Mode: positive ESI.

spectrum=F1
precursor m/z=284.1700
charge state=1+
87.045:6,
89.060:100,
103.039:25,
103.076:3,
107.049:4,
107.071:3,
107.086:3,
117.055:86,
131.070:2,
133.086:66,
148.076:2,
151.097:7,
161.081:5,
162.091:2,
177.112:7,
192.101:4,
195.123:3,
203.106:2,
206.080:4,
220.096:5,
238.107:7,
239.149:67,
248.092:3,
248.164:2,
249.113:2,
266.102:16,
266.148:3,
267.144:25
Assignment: Ion C11H26NO7+, likely [M+NH4]+ of C11H22O7; structure open. RT 3.2 min.
Assigned peaks: 267.144: C11H23O7+ | 239.149: C10H23O6+ | 177.112: C8H17O4+ | 151.097: C6H15O4+ | 133.086: C6H13O3+ | 117.055: C5H9O3+ | 107.049: C7H7O+ | 103.039: C4H7O3+ | 89.060: C4H9O2+ | 87.045: C4H7O2+
Chance of each structure for C11H22O7 [M+NH4]+: O=COCCOCCOCCOCCOCCO (in silico): 0.10 | COC(=O)COCCOCCOCCOCCO: 0.04 | not listed: 0.86

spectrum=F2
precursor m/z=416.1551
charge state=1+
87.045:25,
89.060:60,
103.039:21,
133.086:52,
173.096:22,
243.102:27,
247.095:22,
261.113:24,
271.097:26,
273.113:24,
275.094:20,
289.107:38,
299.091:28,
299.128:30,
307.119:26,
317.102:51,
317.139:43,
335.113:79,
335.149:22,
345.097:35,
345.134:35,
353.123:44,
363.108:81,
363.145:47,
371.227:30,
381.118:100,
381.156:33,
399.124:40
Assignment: Ion C18H26NO10+, likely [M+NH4]+ of C18H22O10; structure open. RT 3.4 min.
Assigned peaks: 381.118: C18H21O9+ | 363.108: C18H19O8+ | 353.123: C17H21O8+ | 345.097: C18H17O7+ | 335.113: C17H19O7+ | 317.102: C17H17O6+ | 307.119: C16H19O6+ | 299.091: C17H15O5+ | 289.107: C16H17O5+ | 273.113: C16H17O4+ | 271.097: C16H15O4+ | 261.113: C15H17O4+ | 243.102: C15H15O3+ | 173.096: C12H13O+ | 133.086: C6H13O3+ | 103.039: C4H7O3+ | 89.060: C4H9O2+ | 87.045: C4H7O2+

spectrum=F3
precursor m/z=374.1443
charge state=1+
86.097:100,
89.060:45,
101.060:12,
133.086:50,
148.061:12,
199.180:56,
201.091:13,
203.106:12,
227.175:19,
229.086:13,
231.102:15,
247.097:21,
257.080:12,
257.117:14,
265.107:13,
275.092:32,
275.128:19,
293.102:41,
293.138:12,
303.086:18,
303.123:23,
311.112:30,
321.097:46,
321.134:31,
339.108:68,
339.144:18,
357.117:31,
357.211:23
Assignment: Ion formula C16H24NO9+; adduct and structure open. RT 3.1 min.
Assigned peaks: 339.108: C16H19O8+ | 321.097: C16H17O7+ | 311.112: C15H19O7+ | 303.086: C16H15O6+ | 293.102: C15H17O6+ | 275.092: C15H15O5+ | 265.107: C14H17O5+ | 257.080: C15H13O4+ | 247.097: C14H15O4+ | 231.102: C14H15O3+ | 229.086: C14H13O3+ | 203.106: C13H15O2+ | 201.091: C13H13O2+ | 133.086: C6H13O3+ | 101.060: C5H9O2+ | 89.060: C4H9O2+

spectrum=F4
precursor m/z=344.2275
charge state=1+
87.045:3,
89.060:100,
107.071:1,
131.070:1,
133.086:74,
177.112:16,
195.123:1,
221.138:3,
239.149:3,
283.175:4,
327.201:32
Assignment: Best structure, with high confidence: heptaethylene glycol, OCCOCCOCCOCCOCCOCCOCCO (C14H30O8, [M+NH4]+). Class: Organooxygen compounds. RT 3.2 min.
Assigned peaks: 327.201: C14H31O8+ | 177.112: C8H17O4+ (*CCOCCOCCOCCO) | 133.086: C6H13O3+ (*CCOCCOCCO) | 89.060: C4H9O2+ (*CCOCCO)
Chance of each structure for C14H30O8 [M+NH4]+: heptaethylene glycol, OCCOCCOCCOCCOCCOCCOCCO: 0.96 | not listed: 0.04

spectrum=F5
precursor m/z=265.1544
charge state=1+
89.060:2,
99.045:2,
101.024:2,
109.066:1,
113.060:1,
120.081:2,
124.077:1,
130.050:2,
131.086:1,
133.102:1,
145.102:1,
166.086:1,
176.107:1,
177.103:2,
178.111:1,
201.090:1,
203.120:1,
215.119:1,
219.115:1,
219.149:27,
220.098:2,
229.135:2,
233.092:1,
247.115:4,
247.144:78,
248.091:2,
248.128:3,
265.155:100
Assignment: Ion formula C14H21N2O3+; adduct and structure open. RT 3.1 min.
Assigned peaks: 265.155: C14H21N2O3+ precursor | 247.144: C14H19N2O2+ | 219.149: C13H19N2O+

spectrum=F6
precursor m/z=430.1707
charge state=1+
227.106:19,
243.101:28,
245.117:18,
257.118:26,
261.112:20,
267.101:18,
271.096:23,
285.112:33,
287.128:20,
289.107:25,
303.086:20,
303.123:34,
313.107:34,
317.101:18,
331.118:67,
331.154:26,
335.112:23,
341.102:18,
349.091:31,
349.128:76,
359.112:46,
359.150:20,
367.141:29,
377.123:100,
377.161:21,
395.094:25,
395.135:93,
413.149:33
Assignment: Ion C19H28NO10+, likely [M+NH4]+ of C19H24O10; structure open. RT 3.4 min.
Assigned peaks: 395.135: C19H23O9+ | 377.123: C19H21O8+ | 359.112: C19H19O7+ | 349.128: C18H21O7+ | 341.102: C19H17O6+ | 335.112: C17H19O7+ | 331.118: C18H19O6+ | 313.107: C18H17O5+ | 303.123: C17H19O5+ | 303.086: C16H15O6+ | 289.107: C16H17O5+ | 287.128: C17H19O4+ | 285.112: C17H17O4+ | 271.096: C16H15O4+ | 267.101: C17H15O3+ | 261.112: C15H17O4+ | 257.118: C16H17O3+ | 245.117: C15H17O3+ | 227.106: C15H15O2+

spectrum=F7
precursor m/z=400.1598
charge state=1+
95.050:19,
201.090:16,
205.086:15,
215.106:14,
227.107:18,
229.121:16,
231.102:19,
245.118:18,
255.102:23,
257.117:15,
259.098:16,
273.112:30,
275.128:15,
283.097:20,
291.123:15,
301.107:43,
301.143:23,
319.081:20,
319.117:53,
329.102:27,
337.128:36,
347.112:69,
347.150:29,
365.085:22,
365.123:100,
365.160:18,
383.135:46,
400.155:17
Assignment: Ion C18H26NO9+, likely [M+NH4]+ of C18H22O9; structure open. RT 3.3 min.
Assigned peaks: 383.135: C18H23O9+ | 365.123: C18H21O8+ | 347.112: C18H19O7+ | 337.128: C17H21O7+ | 329.102: C18H17O6+ | 319.117: C17H19O6+ | 319.081: C16H15O7+ | 301.107: C17H17O5+ | 291.123: C16H19O5+ | 283.097: C17H15O4+ | 275.128: C16H19O4+ | 273.112: C16H17O4+ | 257.117: C16H17O3+ | 255.102: C16H15O3+ | 245.118: C15H17O3+ | 231.102: C14H15O3+ | 227.107: C15H15O2+ | 205.086: C12H13O3+ | 95.050: C6H7O+

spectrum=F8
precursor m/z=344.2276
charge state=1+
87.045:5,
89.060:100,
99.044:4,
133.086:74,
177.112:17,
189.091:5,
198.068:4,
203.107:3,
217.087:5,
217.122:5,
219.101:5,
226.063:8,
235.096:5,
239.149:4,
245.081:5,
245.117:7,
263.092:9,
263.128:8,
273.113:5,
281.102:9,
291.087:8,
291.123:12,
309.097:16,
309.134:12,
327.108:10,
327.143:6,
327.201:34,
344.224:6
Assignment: heptaethylene glycol, OCCOCCOCCOCCOCCOCCOCCO or a close isomer (C14H30O8, [M+NH4]+). RT 3.3 min.
Assigned peaks: 327.201: C14H31O8+ | 189.091: C12H13O2+ | 177.112: C8H17O4+ | 133.086: C6H13O3+ | 99.044: C5H7O2+ | 89.060: C4H9O2+ | 87.045: C4H7O2+
Chance of each structure for C14H30O8 [M+NH4]+: heptaethylene glycol, OCCOCCOCCOCCOCCOCCOCCO: 0.15 | not listed: 0.85

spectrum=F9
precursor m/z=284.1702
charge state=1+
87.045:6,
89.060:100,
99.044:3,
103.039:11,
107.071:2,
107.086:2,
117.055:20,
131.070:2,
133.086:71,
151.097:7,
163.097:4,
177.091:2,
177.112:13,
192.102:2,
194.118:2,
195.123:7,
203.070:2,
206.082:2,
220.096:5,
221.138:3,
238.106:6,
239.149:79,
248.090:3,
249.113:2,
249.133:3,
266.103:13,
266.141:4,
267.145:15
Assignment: Ion C11H26NO7+, likely [M+NH4]+ of C11H22O7; structure open. RT 3.1 min.
Assigned peaks: 267.145: C11H23O7+ | 239.149: C10H23O6+ | 195.123: C8H19O5+ | 177.112: C8H17O4+ | 151.097: C6H15O4+ | 133.086: C6H13O3+ | 117.055: C5H9O3+ | 103.039: C4H7O3+ | 89.060: C4H9O2+ | 87.045: C4H7O2+
Chance of each structure for C11H22O7 [M+NH4]+: O=COCCOCCOCCOCCOCCO (in silico): 0.10 | COC(=O)COCCOCCOCCOCCO: 0.04 | not listed: 0.86

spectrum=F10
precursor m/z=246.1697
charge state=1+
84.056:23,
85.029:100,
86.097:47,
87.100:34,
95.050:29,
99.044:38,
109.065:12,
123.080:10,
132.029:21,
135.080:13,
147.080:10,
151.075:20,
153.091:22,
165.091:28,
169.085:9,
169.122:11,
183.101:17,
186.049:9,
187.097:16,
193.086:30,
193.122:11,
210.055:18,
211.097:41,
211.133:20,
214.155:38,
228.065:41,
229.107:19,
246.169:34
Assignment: Ion formula C12H24NO4+; adduct and structure open. RT 3.3 min.
Assigned peaks: 246.169: C12H24NO4+ precursor | 211.133: C12H19O3+ | 193.122: C12H17O2+ | 187.097: C9H15O4+ | 183.101: C10H15O3+ | 169.122: C10H17O2+ | 169.085: C9H13O3+ | 165.091: C10H13O2+ | 153.091: C9H13O2+ | 151.075: C9H11O2+ | 147.080: C10H11O+ | 135.080: C9H11O+ | 132.029: C4H6NO4+ | 123.080: C8H11O+ | 109.065: C7H9O+ | 99.044: C5H7O2+ | 95.050: C6H7O+ | 86.097: C5H12N+ | 85.029: C4H5O2+

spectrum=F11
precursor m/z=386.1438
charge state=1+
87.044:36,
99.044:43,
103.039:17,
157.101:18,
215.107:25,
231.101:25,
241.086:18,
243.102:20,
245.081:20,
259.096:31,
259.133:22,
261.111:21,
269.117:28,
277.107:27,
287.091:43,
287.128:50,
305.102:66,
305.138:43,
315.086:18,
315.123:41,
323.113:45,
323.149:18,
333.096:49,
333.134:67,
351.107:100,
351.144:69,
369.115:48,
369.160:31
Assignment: Ion C17H24NO9+, likely [M+NH4]+ of C17H20O9; structure open. RT 3.4 min.
Assigned peaks: 351.107: C17H19O8+ | 333.096: C17H17O7+ | 323.113: C16H19O7+ | 315.086: C17H15O6+ | 305.102: C16H17O6+ | 287.091: C16H15O5+ | 277.107: C15H17O5+ | 259.133: C16H19O3+ | 259.096: C15H15O4+ | 245.081: C14H13O4+ | 243.102: C15H15O3+ | 241.086: C15H13O3+ | 215.107: C14H15O2+ | 157.101: C12H13+ | 103.039: C4H7O3+ | 99.044: C5H7O2+ | 87.044: C4H7O2+

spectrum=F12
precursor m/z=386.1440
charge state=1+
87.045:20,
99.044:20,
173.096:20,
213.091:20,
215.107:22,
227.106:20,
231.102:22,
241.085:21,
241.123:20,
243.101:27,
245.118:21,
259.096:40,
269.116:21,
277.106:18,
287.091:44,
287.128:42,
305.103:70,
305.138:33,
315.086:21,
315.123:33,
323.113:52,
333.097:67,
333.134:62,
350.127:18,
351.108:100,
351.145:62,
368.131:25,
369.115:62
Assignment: Ion C17H24NO9+, likely [M+NH4]+ of C17H20O9; structure open. RT 3.1 min.
Assigned peaks: 351.108: C17H19O8+ | 333.097: C17H17O7+ | 323.113: C16H19O7+ | 315.086: C17H15O6+ | 305.103: C16H17O6+ | 287.091: C16H15O5+ | 259.096: C15H15O4+ | 245.118: C15H17O3+ | 241.123: C16H17O2+ | 241.085: C15H13O3+ | 231.102: C14H15O3+ | 227.106: C15H15O2+ | 215.107: C14H15O2+ | 213.091: C14H13O2+ | 173.096: C12H13O+ | 99.044: C5H7O2+ | 87.045: C4H7O2+

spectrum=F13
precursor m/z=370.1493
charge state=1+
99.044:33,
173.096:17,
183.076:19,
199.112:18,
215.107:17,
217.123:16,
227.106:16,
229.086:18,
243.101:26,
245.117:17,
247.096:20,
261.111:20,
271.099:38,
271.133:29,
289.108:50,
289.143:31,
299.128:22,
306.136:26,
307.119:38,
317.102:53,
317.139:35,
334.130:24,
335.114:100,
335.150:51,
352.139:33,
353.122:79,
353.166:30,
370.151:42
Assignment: Ion formula C17H24NO8+; adduct and structure open. RT 3.4 min.
Assigned peaks: 370.151: C17H24NO8+ precursor | 352.139: C17H22NO7+ | 335.114: C17H19O7+ | 334.130: C17H20NO6+ | 317.102: C17H17O6+ | 289.108: C16H17O5+ | 245.117: C15H17O3+ | 243.101: C15H15O3+ | 229.086: C14H13O3+ | 227.106: C15H15O2+ | 217.123: C14H17O2+ | 215.107: C14H15O2+ | 199.112: C14H15O+ | 173.096: C12H13O+ | 99.044: C5H7O2+

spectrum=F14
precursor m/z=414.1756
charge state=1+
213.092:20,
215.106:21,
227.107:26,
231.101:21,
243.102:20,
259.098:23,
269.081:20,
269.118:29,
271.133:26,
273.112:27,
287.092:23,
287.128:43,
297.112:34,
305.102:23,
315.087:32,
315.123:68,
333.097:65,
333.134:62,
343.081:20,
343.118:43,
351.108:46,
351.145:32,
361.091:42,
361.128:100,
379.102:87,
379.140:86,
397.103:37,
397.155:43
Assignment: Ion C19H28NO9+, likely [M+NH4]+ of C19H24O9; structure open. RT 3.4 min.
Assigned peaks: 379.140: C19H23O8+ | 361.128: C19H21O7+ | 351.145: C18H23O7+ | 351.108: C17H19O8+ | 343.118: C19H19O6+ | 333.134: C18H21O6+ | 333.097: C17H17O7+ | 315.123: C18H19O5+ | 315.087: C17H15O6+ | 305.102: C16H17O6+ | 297.112: C18H17O4+ | 287.128: C17H19O4+ | 287.092: C16H15O5+ | 273.112: C16H17O4+ | 271.133: C17H19O3+ | 269.118: C17H17O3+ | 269.081: C16H13O4+ | 227.107: C15H15O2+ | 213.092: C14H13O2+

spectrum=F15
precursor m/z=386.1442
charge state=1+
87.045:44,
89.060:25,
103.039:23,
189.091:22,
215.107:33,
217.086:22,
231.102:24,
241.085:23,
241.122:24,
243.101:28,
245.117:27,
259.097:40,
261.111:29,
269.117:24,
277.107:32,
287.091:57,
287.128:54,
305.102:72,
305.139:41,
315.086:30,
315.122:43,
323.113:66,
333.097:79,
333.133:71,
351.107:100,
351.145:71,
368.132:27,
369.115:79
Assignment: Ion C17H24NO9+, likely [M+NH4]+ of C17H20O9; structure open. RT 3.2 min.
Assigned peaks: 351.107: C17H19O8+ | 333.097: C17H17O7+ | 323.113: C16H19O7+ | 315.086: C17H15O6+ | 305.102: C16H17O6+ | 287.091: C16H15O5+ | 277.107: C15H17O5+ | 259.097: C15H15O4+ | 245.117: C15H17O3+ | 243.101: C15H15O3+ | 241.122: C16H17O2+ | 231.102: C14H15O3+ | 217.086: C13H13O3+ | 215.107: C14H15O2+ | 189.091: C12H13O2+ | 103.039: C4H7O3+ | 89.060: C4H9O2+ | 87.045: C4H7O2+

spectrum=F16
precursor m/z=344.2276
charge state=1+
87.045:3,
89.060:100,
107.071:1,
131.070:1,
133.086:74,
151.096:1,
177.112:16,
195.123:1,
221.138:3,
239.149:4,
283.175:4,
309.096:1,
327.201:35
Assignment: Best structure, with high confidence: heptaethylene glycol, OCCOCCOCCOCCOCCOCCOCCO (C14H30O8, [M+NH4]+). Class: Organooxygen compounds. RT 3.1 min.
Assigned peaks: 327.201: C14H31O8+ | 177.112: C8H17O4+ (*CCOCCOCCOCCO) | 133.086: C6H13O3+ (*CCOCCOCCO) | 89.060: C4H9O2+ (*CCOCCO)
Chance of each structure for C14H30O8 [M+NH4]+: heptaethylene glycol, OCCOCCOCCOCCOCCOCCOCCO: 0.96 | not listed: 0.04

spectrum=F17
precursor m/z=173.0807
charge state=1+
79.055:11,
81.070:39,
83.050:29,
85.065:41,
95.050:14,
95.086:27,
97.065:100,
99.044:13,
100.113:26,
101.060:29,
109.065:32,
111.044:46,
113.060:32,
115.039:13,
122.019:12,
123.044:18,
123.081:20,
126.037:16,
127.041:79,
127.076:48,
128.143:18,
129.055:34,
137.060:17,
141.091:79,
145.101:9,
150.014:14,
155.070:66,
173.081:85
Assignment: Ion formula C8H13O4+; adduct and structure open. RT 3.3 min.
Assigned peaks: 173.081: C8H13O4+ precursor | 155.070: C8H11O3+ | 137.060: C8H9O2+ | 129.055: C6H9O3+ | 127.076: C7H11O2+ | 123.044: C7H7O2+ | 115.039: C5H7O3+ | 113.060: C6H9O2+ | 111.044: C6H7O2+ | 109.065: C7H9O+ | 101.060: C5H9O2+ | 99.044: C5H7O2+ | 97.065: C6H9O+ | 95.086: C7H11+ | 95.050: C6H7O+ | 85.065: C5H9O+ | 83.050: C5H7O+ | 81.070: C6H9+ | 79.055: C6H7+

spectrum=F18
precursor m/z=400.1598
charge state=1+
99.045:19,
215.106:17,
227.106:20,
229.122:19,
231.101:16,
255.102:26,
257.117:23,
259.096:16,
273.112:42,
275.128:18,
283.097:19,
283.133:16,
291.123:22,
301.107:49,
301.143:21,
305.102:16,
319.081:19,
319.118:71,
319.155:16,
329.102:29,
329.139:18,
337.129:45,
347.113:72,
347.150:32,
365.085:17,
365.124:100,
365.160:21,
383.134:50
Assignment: Ion formula C18H26NO9+; adduct and structure open. RT 3.4 min.
Assigned peaks: 383.134: C18H23O9+ | 365.124: C18H21O8+ | 347.113: C18H19O7+ | 337.129: C17H21O7+ | 329.102: C18H17O6+ | 319.118: C17H19O6+ | 319.081: C16H15O7+ | 305.102: C16H17O6+ | 301.107: C17H17O5+ | 291.123: C16H19O5+ | 283.097: C17H15O4+ | 275.128: C16H19O4+ | 273.112: C16H17O4+ | 257.117: C16H17O3+ | 255.102: C16H15O3+ | 229.122: C15H17O2+ | 227.106: C15H15O2+ | 215.106: C14H15O2+ | 99.045: C5H7O2+

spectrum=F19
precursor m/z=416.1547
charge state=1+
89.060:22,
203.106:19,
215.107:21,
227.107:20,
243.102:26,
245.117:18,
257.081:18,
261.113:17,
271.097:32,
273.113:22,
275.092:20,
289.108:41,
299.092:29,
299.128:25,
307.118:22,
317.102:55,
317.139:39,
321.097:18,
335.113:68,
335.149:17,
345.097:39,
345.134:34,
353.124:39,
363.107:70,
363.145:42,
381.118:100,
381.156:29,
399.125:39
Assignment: Ion C18H26NO10+, likely [M+NH4]+ of C18H22O10; structure open. RT 3.2 min.
Assigned peaks: 381.118: C18H21O9+ | 363.107: C18H19O8+ | 353.124: C17H21O8+ | 345.097: C18H17O7+ | 335.113: C17H19O7+ | 321.097: C16H17O7+ | 317.102: C17H17O6+ | 307.118: C16H19O6+ | 299.092: C17H15O5+ | 289.108: C16H17O5+ | 275.092: C15H15O5+ | 273.113: C16H17O4+ | 271.097: C16H15O4+ | 261.113: C15H17O4+ | 257.081: C15H13O4+ | 245.117: C15H17O3+ | 243.102: C15H15O3+ | 227.107: C15H15O2+ | 215.107: C14H15O2+ | 203.106: C13H15O2+ | 89.060: C4H9O2+

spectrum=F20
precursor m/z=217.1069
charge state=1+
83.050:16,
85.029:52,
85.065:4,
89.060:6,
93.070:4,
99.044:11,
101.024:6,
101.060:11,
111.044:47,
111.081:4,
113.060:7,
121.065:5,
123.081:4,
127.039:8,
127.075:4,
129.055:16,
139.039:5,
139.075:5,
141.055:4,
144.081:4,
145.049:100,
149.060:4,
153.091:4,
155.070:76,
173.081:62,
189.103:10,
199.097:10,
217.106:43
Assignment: Ion formula C10H17O5+; adduct and structure open. May be an in-source fragment. RT 3.4 min.
Assigned peaks: 217.106: C10H17O5+ precursor | 199.097: C10H15O4+ | 173.081: C8H13O4+ | 155.070: C8H11O3+ | 153.091: C9H13O2+ | 149.060: C9H9O2+ | 145.049: C6H9O4+ | 139.075: C8H11O2+ | 139.039: C7H7O3+ | 129.055: C6H9O3+ | 127.075: C7H11O2+ | 127.039: C6H7O3+ | 121.065: C8H9O+ | 113.060: C6H9O2+ | 111.044: C6H7O2+ | 101.060: C5H9O2+ | 101.024: C4H5O3+ | 99.044: C5H7O2+ | 93.070: C7H9+ | 89.060: C4H9O2+ | 85.065: C5H9O+ | 85.029: C4H5O2+ | 83.050: C5H7O+

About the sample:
Source given for the study: environmental samples
Mass spectrometer: Q Exactive
Study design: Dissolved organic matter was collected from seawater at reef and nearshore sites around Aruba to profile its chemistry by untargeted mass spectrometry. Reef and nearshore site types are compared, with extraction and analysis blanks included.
Run details: material: seawater dissolved organic matter; extract: solid phase extraction (PPL), methanol elution; depth (m): 14; setting: nearshore; method: C18 reverse phase, Q Exactive
Project: DOM samples from Aruba 2019
